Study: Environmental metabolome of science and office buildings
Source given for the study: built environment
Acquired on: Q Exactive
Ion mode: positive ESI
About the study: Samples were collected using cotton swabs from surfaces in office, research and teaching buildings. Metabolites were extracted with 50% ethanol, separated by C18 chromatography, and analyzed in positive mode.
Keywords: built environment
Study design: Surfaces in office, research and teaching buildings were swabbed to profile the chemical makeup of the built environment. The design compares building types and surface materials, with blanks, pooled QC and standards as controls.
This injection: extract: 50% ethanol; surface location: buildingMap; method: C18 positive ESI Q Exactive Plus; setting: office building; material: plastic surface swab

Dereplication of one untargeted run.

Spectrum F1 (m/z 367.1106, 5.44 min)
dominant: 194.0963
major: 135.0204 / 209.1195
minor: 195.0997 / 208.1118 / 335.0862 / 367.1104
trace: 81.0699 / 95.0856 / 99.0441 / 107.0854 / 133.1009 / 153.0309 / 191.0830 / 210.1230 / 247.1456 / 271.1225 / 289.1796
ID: Unassigned.

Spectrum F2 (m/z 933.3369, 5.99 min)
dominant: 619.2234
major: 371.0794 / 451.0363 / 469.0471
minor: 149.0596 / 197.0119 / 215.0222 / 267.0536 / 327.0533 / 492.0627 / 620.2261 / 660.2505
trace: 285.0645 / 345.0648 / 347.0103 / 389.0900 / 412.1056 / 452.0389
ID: No annotation.
